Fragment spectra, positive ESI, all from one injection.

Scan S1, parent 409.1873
118.0660 / 42 [C8H8N+]
132.0812 / 59 [C9H10N+]
144.0809 / 83 [C10H10N+]
146.0600 / 214 [C9H8NO+]
147.0631 / 42
159.0926 / 56 [C10H11N2+]
188.0714 / 999 [C11H10NO2+]
189.0750 / 119
205.0975 / 792 [C11H13N2O2+]
206.1015 / 87
What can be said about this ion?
Composition C22H25N4O4+; not identified further. Class: Indoles and derivatives. Confidence 0.99. Observed at 2.9 min.

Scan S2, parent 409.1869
118.0669 / 26
144.0811 / 57 [C10H10N+]
146.0606 / 257 [C9H8NO+]
147.0628 / 25
159.0923 / 51 [C10H11N2+]
170.0603 / 28
188.0716 / 999 [C11H10NO2+]
189.0749 / 91
205.0979 / 805 [C11H13N2O2+]
206.1019 / 91
Best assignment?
Composition C22H25N4O4+; not identified further. Class: Indoles and derivatives. Confidence 0.99. Observed at 2.9 min.

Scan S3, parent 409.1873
118.0652 / 53 [C8H8N+]
132.0813 / 22
144.0824 / 72 [C10H10N+]
146.0611 / 262 [C9H8NO+]
159.0927 / 46 [C10H11N2+]
188.0715 / 999 [C11H10NO2+]
189.0750 / 122
205.0978 / 888 [C11H13N2O2+]
206.1020 / 97
Identity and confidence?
Composition C22H25N4O4+; not identified further. Class: Indoles and derivatives. Confidence 0.99. Observed at 2.9 min.

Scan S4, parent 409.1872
118.0667 / 34
144.0816 / 69 [C10H10N+]
146.0604 / 280 [C9H8NO+]
147.0634 / 25
159.0920 / 39
170.0608 / 41 [C11H8NO+]
188.0714 / 999 [C11H10NO2+]
189.0751 / 122
205.0982 / 837 [C11H13N2O2+]
206.0988 / 99
What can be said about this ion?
Composition C22H25N4O4+; not identified further. Class: Indoles and derivatives. Confidence 0.99. Observed at 2.9 min.

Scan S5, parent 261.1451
84.0461 / 306
86.0602 / 43 [C4H8NO+ (C7H13NO4 lost)]
86.0983 / 545
130.0510 / 175 [C5H8NO3+ (C6H13NO2 lost)]
132.1033 / 999 [C6H14NO2+ (C5H7NO3 lost)]
133.1062 / 92
142.0507 / 39 [C6H8NO3+ (C5H13NO2 lost)]
198.1144 / 347 [C10H16NO3+ (CH5NO2 lost)]
244.1187 / 235 [C11H18NO5+ (NH3 lost)]
261.1462 / 882 [precursor]
Which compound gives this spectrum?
gamma-Glutamylleucine, C11H20N2O5, [M+H]+, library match (level 2). SMILES CC(C)CC(NC(=O)CCC(N)C(=O)O)C(=O)O No standard was run, so an isomer is possible. Observed at 3.1 min.

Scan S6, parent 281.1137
86.0998 / 59
112.0781 / 56
120.0823 / 999 [C8H10N+ (C5H7NO5 lost)]
121.0861 / 158
123.0801 / 84
147.0660 / 58 [C6H11O4+ (C7H6N2O lost)]
166.0854 / 527
189.1087 / 68
235.1094 / 328 [C12H15N2O3+ (CH2O2 lost)]
281.1125 / 354 [precursor]
Best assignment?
Ion C13H17N2O5+, likely [M+H]+ of C13H16N2O5; structure open. Confidence 0.98. Observed at 3.1 min.
Structure candidates for C13H16N2O5 [M+H]+, most likely first: Asp-Phe, NC(CC(=O)O)C(=O)NC(Cc1ccccc1)C(=O)O: 0.30; H-phe-asp-oh, NC(Cc1ccccc1)C(=O)NC(CC(=O)O)C(=O)O: 0.12; beta-aspartyl-phenylalanine, NC(CC(=O)NC(Cc1ccccc1)C(=O)O)C(=O)O: 0.12; COC(=O)NCC(=O)NC(Cc1ccccc1)C(=O)O: 0.05; other: 0.41

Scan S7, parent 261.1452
84.0456 / 240 [C4H6NO+ (C7H15NO4 lost)]
86.0974 / 599 [C5H12N+ (C6H9NO5 lost)]
87.1015 / 34
130.0515 / 115 [C5H8NO3+ (C6H13NO2 lost)]
132.1028 / 999 [C6H14NO2+ (C5H7NO3 lost)]
133.1061 / 49
198.1135 / 200 [C10H16NO3+ (CH5NO2 lost)]
244.1176 / 178
245.1239 / 36
261.1456 / 978 [precursor]
Which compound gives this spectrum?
gamma-Glutamylleucine, C11H20N2O5, [M+H]+, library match (level 2). SMILES CC(C)CC(NC(=O)CCC(N)C(=O)O)C(=O)O Isomers are not excluded. Observed at 3.1 min.

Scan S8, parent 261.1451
84.0448 / 224 [C4H6NO+ (C7H15NO4 lost)]
86.0977 / 572 [C5H12N+ (C6H9NO5 lost)]
87.1011 / 34
130.0499 / 134 [C5H8NO3+ (C6H13NO2 lost)]
132.1025 / 999 [C6H14NO2+ (C5H7NO3 lost)]
133.1065 / 60
198.1133 / 227 [C10H16NO3+ (CH5NO2 lost)]
243.1393 / 29
244.1195 / 214 [C11H18NO5+ (NH3 lost)]
261.1461 / 855 [precursor]
Which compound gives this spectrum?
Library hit: gamma-Glutamylleucine; C11H20N2O5; [M+H]+; CC(C)CC(NC(=O)CCC(N)C(=O)O)C(=O)O. Regioisomers cannot be ruled out by MS2. Class: Organic acids and derivatives > Carboxylic acids and derivatives. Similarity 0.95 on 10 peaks. Observed at 3.2 min.

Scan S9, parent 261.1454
84.0467 / 141
86.0977 / 486 [C5H12N+ (C6H9NO5 lost)]
130.0507 / 140 [C5H8NO3+ (C6H13NO2 lost)]
132.1029 / 999 [C6H14NO2+ (C5H7NO3 lost)]
133.1043 / 97
169.0856 / 42
198.1142 / 204 [C10H16NO3+ (CH5NO2 lost)]
199.1159 / 37
244.1194 / 188 [C11H18NO5+ (NH3 lost)]
261.1444 / 803 [precursor]
Which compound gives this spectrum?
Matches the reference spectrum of gamma-Glutamylleucine. Formula C11H20N2O5, ion [M+H]+, structure C(=O)(CCC(N)C(=O)O)NC(CC(C)C)C(=O)O. No standard was run, so an isomer is possible. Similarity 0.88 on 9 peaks. Observed at 3.2 min.

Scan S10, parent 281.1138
91.0538 / 104 [C7H7+ (C6H10N2O5 lost)]
100.9569 / 89
120.0806 / 999 [C8H10N+ (C5H7NO5 lost)]
128.9521 / 104
131.0672 / 117
166.0882 / 806 [C9H12NO2+ (C4H5NO3 lost)]
177.1379 / 134
195.1329 / 87
235.1103 / 411
281.1164 / 656 [precursor]
What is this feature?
Ion C13H17N2O5+, likely [M+H]+ of C13H16N2O5; structure open. Class: Carboxylic acids and derivatives. Confidence 0.90. Observed at 3.2 min.
Structure candidates for C13H16N2O5 [M+H]+, most likely first: beta-aspartyl-phenylalanine, NC(CC(=O)NC(Cc1ccccc1)C(=O)O)C(=O)O: 0.22; Asp-Phe, NC(CC(=O)O)C(=O)NC(Cc1ccccc1)C(=O)O: 0.19; H-phe-asp-oh, NC(Cc1ccccc1)C(=O)NC(CC(=O)O)C(=O)O: 0.09; other: 0.50

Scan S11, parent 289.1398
86.0972 / 999 [C5H12N+]
88.0405 / 152 [C3H6NO2+]
130.0499 / 107 [C5H8NO3+ (C7H13NO3 lost)]
132.1026 / 557 [C6H14NO2+ (C6H7NO4 lost)]
158.0476 / 277 [C9H6N2O+•]
201.1261 / 477
225.1236 / 235 [C11H17N2O3+ (CH2O2 + H2O lost)]
243.1343 / 175 [C11H19N2O4+ (CH2O2 lost)]
247.1300 / 295 [C10H19N2O5+ (C2H2O lost)]
289.1419 / 272 [precursor]
What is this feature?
Ion C12H21N2O6+, likely [M+H]+ of C12H20N2O6; structure open. Class: Carboxylic acids and derivatives. Confidence 0.95. Observed at 3.6 min.

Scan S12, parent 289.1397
86.0975 / 999 [C5H12N+]
88.0405 / 251 [C3H6NO2+]
132.1030 / 771 [C6H14NO2+ (C6H7NO4 lost)]
133.1076 / 154
158.0466 / 477 [C6H8NO4+ (C6H13NO2 lost)]
201.1243 / 385 [C9H17N2O3+ (C3H4O3 lost)]
225.1237 / 197 [C11H17N2O3+ (CH2O2 + H2O lost)]
243.1353 / 170 [C11H19N2O4+ (CH2O2 lost)]
247.1300 / 369 [C10H19N2O5+ (C2H2O lost)]
289.1420 / 338 [precursor]
What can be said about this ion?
Ion C12H21N2O6+, likely [M+H]+ of C12H20N2O6; structure open. Confidence 0.95. Observed at 3.6 min.

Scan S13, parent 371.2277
89.0613 / 571
129.0557 / 102 [C6H9O3+]
133.0876 / 999 [C6H13O3+]
177.1126 / 487 [C8H17O4+ (C8H18O5 lost)]
211.0943 / 60
221.1390 / 77 [C10H21O5+ (C6H14O4 lost)]
283.1779 / 60 [C12H27O7+ (C4H8O2 lost)]
309.1858 / 65
327.7422 / 47
371.2305 / 463 [precursor]
Annotation?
Composition C16H35O9+; not identified further. Confidence 0.92. Observed at 3.8 min.

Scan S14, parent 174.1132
86.0975 / 909 [C5H12N+ (C3H4O3 lost)]
87.1000 / 56
128.1081 / 670 [C7H14NO+ (CH2O2 lost)]
129.1091 / 63
131.9302 / 36
132.1036 / 999 [C6H14NO2+ (C2H2O lost)]
146.9959 / 32
150.0139 / 56
156.1025 / 161 [C8H14NO2+ (H2O lost)]
174.1126 / 115 [precursor]
Annotation?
Putatively N-acetyl-l-leucine (C8H15NO3, [M+H]+): CC(=O)NC(CC(C)C)C(=O)O Stereochemistry is not determined. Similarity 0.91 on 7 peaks. Observed at 3.8 min.

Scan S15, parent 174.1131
86.0969 / 999 [C5H12N+ (C3H4O3 lost)]
128.1074 / 714 [C7H14NO+ (CH2O2 lost)]
129.1116 / 40
132.0075 / 42
132.1031 / 770 [C6H14NO2+ (C2H2O lost)]
133.1041 / 35
150.0150 / 32
156.1034 / 167 [C8H14NO2+ (H2O lost)]
157.1068 / 29
174.1129 / 237 [precursor]
Which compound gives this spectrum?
Level 2: N-acetyl-l-leucine | C8H15NO3 | [M+H]+ | CC(=O)NC(CC(C)C)C(=O)O A positional isomer or stereoisomer could give the same spectrum. (Organic acids and derivatives / Carboxylic acids and derivatives). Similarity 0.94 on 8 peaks. Observed at 3.8 min.

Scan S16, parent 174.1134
86.0975 / 999 [C5H12N+ (C3H4O3 lost)]
97.0633 / 83
113.0601 / 107 [C6H9O2+ (C2H7NO lost)]
128.1083 / 558 [C7H14NO+ (CH2O2 lost)]
132.0055 / 98
132.1030 / 590 [C6H14NO2+ (C2H2O lost)]
150.0136 / 313
151.0177 / 164
156.1014 / 219
174.1098 / 226
Which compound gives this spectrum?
Ion C8H16NO3+, likely [M+H]+ of C8H15NO3; structure open. Class: Carboxylic acids and derivatives. Confidence 0.93. Observed at 3.8 min.
Structure candidates for C8H15NO3 [M+H]+, most likely first: N-acetyl-l-leucine, CC(=O)NC(CC(C)C)C(=O)O: 0.18; N-Acetyl-allo-isoleucine, CCC(C)C(NC(C)=O)C(=O)O: 0.12; N-acetyl-d-norleucine, CCCCC(NC(C)=O)C(=O)O: 0.10; other: 0.60

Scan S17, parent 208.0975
120.0813 / 999 [C8H10N+ phenylalanine immonium]
121.0851 / 83
125.9889 / 28
162.0098 / 22
162.0926 / 301 [C10H12NO+ (CH2O2 lost)]
163.0981 / 21
166.0877 / 658 [C9H12NO2+ (C2H2O lost)]
167.0920 / 47
190.0901 / 29
208.0990 / 58 [precursor]
Identity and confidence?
Neutral formula C11H13NO3 ([M+H]+); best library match N-acetylphenylalanine, SMILES CC(=O)NC(Cc1ccccc1)C(=O)O. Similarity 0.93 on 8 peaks. Observed at 4.0 min.

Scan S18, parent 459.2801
87.0452 / 84 [C4H7O2+]
89.0604 / 755 [C4H9O2+]
133.0870 / 999 [C6H13O3+]
134.0929 / 72
177.1134 / 439 [C8H17O4+]
221.1387 / 122 [C10H21O5+]
265.1650 / 90 [C12H25O6+ (C8H18O5 lost)]
371.2314 / 72 [C16H35O9+ (C4H8O2 lost)]
415.2602 / 120
459.2788 / 526 [precursor]
Annotation?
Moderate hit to decaethylene glycol, OCCOCCOCCOCCOCCOCCOCCOCCOCCOCCO; C20H42O11 as [M+H]+. The formula is firmer than the structure. Observed at 4.1 min.

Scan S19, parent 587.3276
87.0433 / 171
89.0607 / 462 [C4H9O2+]
99.0441 / 149 [C5H7O2+]
133.0871 / 695 [C6H13O3+]
155.0694 / 180
177.1137 / 257 [C8H17O4+]
221.1379 / 174
261.1349 / 258 [C12H21O6+]
305.1614 / 275 [C14H25O7+]
587.3308 / 999 [precursor]
Annotation?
Composition C26H51O14+; not identified further. Another ion of the same compound would help confirm this. Confidence 0.92. Observed at 4.2 min.

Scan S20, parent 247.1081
130.0660 / 402 [C9H8N+ indolylmethyl (quinolinium)]
132.0814 / 216 [C9H10N+ (*Cc1c[nH]c2ccccc12)]
142.0679 / 151
146.0604 / 358 [C9H8NO+ (C4H7NO2 lost)]
159.0933 / 914 [C10H11N2+ tryptophan immonium]
160.0963 / 136
170.0603 / 139 [C11H8NO+ (C2H7NO2 lost)]
188.0713 / 999 [C11H10NO2+ (*C(Cc1c[nH]c2ccccc12)C(=O)O)]
201.1022 / 982
205.0975 / 257 [C11H13N2O2+ (C2H2O lost)]
Best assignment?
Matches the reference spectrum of N-Acetyltryptophan. Formula C13H14N2O3, ion [M+H]+, structure CC(=O)NC(Cc1c[nH]c2ccccc12)C(=O)O. Observed at 4.3 min.

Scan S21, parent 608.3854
89.0612 / 576 [C4H9O2+]
133.0860 / 652 [C6H13O3+]
134.0941 / 103
177.1151 / 425 [C11H15NO+•]
221.1365 / 144
265.1704 / 142
467.1202 / 113
591.3598 / 999 [C26H55O14+ (NH3 lost)]
592.3615 / 276
608.3900 / 895 [precursor]
Which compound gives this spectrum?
Composition C26H58NO14+; not identified further. Class: Organooxygen compounds. Confidence 0.97. Observed at 4.4 min.

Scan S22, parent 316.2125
116.0709 / 82 [C5H10NO2+]
144.0667 / 667 [C6H10NO3+ (C10H20O2 lost)]
149.0591 / 34
158.0815 / 74 [C7H12NO3+ (C9H18O2 lost)]
186.0747 / 15
204.0870 / 307 [C8H14NO5+ (C8H16 lost)]
205.0886 / 17
270.2090 / 36 [C15H28NO3+ (CH2O2 lost)]
299.1450 / 29
316.2131 / 999 [precursor]
What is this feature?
Ion C16H30NO5+, likely [M+H]+ of C16H29NO5; structure open. Class: Carboxylic acids and derivatives. Confidence 0.96. Observed at 5.6 min.

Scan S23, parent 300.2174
100.0770 / 38 [C5H10NO+]
128.0712 / 527 [C6H10NO2+ (C10H20O2 lost)]
129.0736 / 42
142.0867 / 197 [C7H12NO2+ (C9H18O2 lost)]
188.0929 / 408 [C8H14NO4+ (C8H16 lost)]
189.0949 / 20
254.2122 / 82 [C15H28NO2+ (CH2O2 lost)]
300.2180 / 999 [precursor]
Which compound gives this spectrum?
Ion C16H30NO4+, likely [M+H]+ of C16H29NO4; structure open. Class: Carboxylic acids and derivatives. Confidence 0.98. Observed at 5.8 min.
Structure candidates for C16H29NO4 [M+H]+, most likely first: 4-(2-ethylhexoxy)-4-oxo-2-pyrrolidin-1-ylbutanoic acid, CCCCC(CC)COC(=O)CC(C(=O)O)N1CCCC1: 0.22; CCCCC(CC)COC(=O)CCN1CCCC1C(=O)O (in silico): 0.08; other: 0.70

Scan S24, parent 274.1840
81.0712 / 203 [C6H9+ (C8H19NO2S lost)]
93.0705 / 83 [C7H9+ (C7H19NO2S lost)]
95.0863 / 287 [C7H11+ (C7H17NO2S lost)]
135.1178 / 200 [C10H15+ (C4H13NO2S lost)]
137.1338 / 999 [C10H17+ (C4H11NO2S lost)]
161.1337 / 405 [C12H17+ (C2H11NO2S lost)]
179.1441 / 642 [C12H19O+ (C2H9NOS lost)]
197.1556 / 187 [C12H21O2+ (C2H7NS lost)]
257.1582 / 650 [C14H25O2S+ (NH3 lost)]
274.1849 / 106 [precursor]
Identity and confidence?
Composition C14H28NO2S+; not identified further. Confidence 0.96. Observed at 6.1 min.

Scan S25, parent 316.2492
85.0298 / 592 [C4H5O2+]
144.1037 / 99 [C7H14NO2+ (C10H20O2 lost)]
147.1210 / 34
149.0753 / 37
158.1178 / 49 [C8H16NO2+ (C9H18O2 lost)]
193.1289 / 38
204.1239 / 29 [C9H18NO4+ (C8H16 lost)]
257.1755 / 70 [C14H25O4+ (C3H9N lost)]
299.2006 / 52
316.2492 / 999 [precursor]
What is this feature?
[M+H]+ of CAR 10:0, C17H33NO4 (rule-based lipid annotation). Observed at 6.3 min.

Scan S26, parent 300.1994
79.0560 / 187
93.0714 / 325
107.0865 / 320 [C8H11+ (C8H19NO2S lost)]
121.1023 / 276 [C9H13+ (C7H17NO2S lost)]
163.1498 / 999 [C12H19+ (C4H11NO2S lost)]
205.1600 / 241 [C14H21O+ (C2H9NOS lost)]
223.1701 / 397 [C14H23O2+ (C2H7NS lost)]
283.1741 / 848 [C16H27O2S+ (NH3 lost)]
284.1757 / 258
300.1983 / 236 [precursor]
Which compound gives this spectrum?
Ion formula probably C16H30NO2S+. Confidence 0.78. Observed at 6.6 min.

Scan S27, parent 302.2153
81.0711 / 149 [C6H9+]
95.0860 / 197 [C7H11+]
109.1023 / 213 [C8H13+ (C8H19NO2S lost)]
165.1654 / 999 [C12H21+ (C4H11NO2S lost)]
166.1682 / 142
189.1648 / 645 [C14H21+ (C2H11NO2S lost)]
207.1743 / 507
285.1905 / 764 [C16H29O2S+ (NH3 lost)]
286.1921 / 128
302.2143 / 192 [precursor]
Best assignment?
Composition C16H32NO2S+; not identified further. Confidence 0.97. Observed at 6.9 min.

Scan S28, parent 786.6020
184.0736 / 999 [C5H15NO4P+]
191.0689 / 85
259.0300 / 87
355.3774 / 100
392.9163 / 89
473.1985 / 82
548.2575 / 73
674.9560 / 75
762.8384 / 71
786.5987 / 363 [precursor]
Annotation?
Lipid: PC 36:2 (C44H84NO8P, [M+H]+). Observed at 7.1 min.

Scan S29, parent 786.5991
87.0629 / 66
125.0018 / 123
133.0899 / 64
184.0739 / 999 [C5H15NO4P+]
619.3447 / 61
662.1656 / 68
663.3539 / 74
768.0256 / 80
784.6866 / 74
786.6060 / 192 [precursor]
Which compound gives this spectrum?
Level 3: PC 36:2 | C44H84NO8P | [M+H]+. Observed at 7.2 min.

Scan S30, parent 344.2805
85.0287 / 515 [C4H5O2+]
95.0202 / 43
124.9938 / 33
140.9187 / 36
144.1065 / 37
202.9909 / 36
268.9362 / 45
285.2072 / 79 [C16H29O4+ (C3H9N lost)]
300.2342 / 42
344.2807 / 999 [precursor]
What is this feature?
Composition C19H38NO4+; not identified further. Confidence 0.98. Observed at 7.2 min.

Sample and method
Organism or sample type: Mus musculus
MS platform: maXis 4G
Setting: germ-free
Extract: methanol
Material: peripheral blood plasma
Dose: undiluted
Project: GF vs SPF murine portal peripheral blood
